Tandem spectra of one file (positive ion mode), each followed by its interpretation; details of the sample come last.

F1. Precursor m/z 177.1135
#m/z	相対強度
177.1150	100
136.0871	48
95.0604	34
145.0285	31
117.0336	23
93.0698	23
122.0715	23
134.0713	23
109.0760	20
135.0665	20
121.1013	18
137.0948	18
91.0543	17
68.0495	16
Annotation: Main product ions: 136.0871 C7H10N3+, 95.0604 C5H7N2+, 93.0698 C7H9+. Ion formula C9H13N4+; adduct and structure open. Estimated probability 0.98. RT = 3.7 min

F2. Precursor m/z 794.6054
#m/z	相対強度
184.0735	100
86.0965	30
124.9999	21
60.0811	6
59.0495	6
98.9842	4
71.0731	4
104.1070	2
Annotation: Fragment formulas: 184.0735 C5H15NO4P+, 124.9999 C2H6O4P+, 86.0965 C5H12N+. ether phosphatidylcholine; PC O-38:5; C46H84NO7P; [M+H]+. RT = 3.7 min

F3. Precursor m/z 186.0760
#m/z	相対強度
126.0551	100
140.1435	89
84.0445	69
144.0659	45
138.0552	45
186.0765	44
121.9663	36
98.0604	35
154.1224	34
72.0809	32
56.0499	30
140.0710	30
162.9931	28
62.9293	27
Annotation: Ion formula C8H12NO4+; adduct and structure open. Estimated probability 1.00. RT = 3.7 min.
Possible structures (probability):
  8% CC(=O)NC1C2OCC(O2)C(O)C1O as [M+H-H2O]+
  3% N-Acetyl-D-Mannosamine, CC(=O)NC(C=O)C(O)C(O)C(O)CO as [M+H-2H2O]+
  89% other

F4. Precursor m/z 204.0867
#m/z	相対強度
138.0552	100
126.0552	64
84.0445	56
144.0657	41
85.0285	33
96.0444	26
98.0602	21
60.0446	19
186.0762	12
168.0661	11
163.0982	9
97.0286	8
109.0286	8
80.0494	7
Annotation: C8H15NO6, seen as [M+H-H2O]+. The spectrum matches N-acetylglucosamine, C1(O)C(CO)OC(O)C(N=C(C)O)C1O (MSI level 2). Alternative with the same formula: N-Acetyl-D-Mannosamine (CC(=O)NC(C=O)C(O)C(O)C(O)CO). Class: Organooxygen compounds. RT = 3.7 min

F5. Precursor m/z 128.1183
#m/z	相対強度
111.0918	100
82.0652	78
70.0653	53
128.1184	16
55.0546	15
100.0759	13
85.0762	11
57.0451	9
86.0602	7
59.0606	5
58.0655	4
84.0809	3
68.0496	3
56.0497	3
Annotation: Main product ions: 111.0918 C6H11N2+, 85.0762 C4H9N2+, 82.0652 C5H8N+, 70.0653 C4H8N+, 57.0451 C2H5N2+, 55.0546 C4H7+. Ion formula C6H14N3+; adduct and structure open. Estimated probability 1.00. RT = 3.7 min

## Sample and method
Source: Mus musculus
Mass spectrometer: Q Exactive
Preparation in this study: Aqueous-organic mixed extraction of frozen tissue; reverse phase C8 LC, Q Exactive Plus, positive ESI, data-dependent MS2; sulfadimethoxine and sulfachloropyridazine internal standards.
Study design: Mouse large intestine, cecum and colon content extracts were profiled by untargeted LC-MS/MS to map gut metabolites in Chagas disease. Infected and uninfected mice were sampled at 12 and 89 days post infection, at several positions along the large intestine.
Treatment: Trypanosoma cruzi infection
Time: 12 days post infection
Health: Chagas disease
Method: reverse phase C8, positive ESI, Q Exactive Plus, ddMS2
Material: cecum tissue
Study: Mice GIMap Large-Intestine Positive
MassIVE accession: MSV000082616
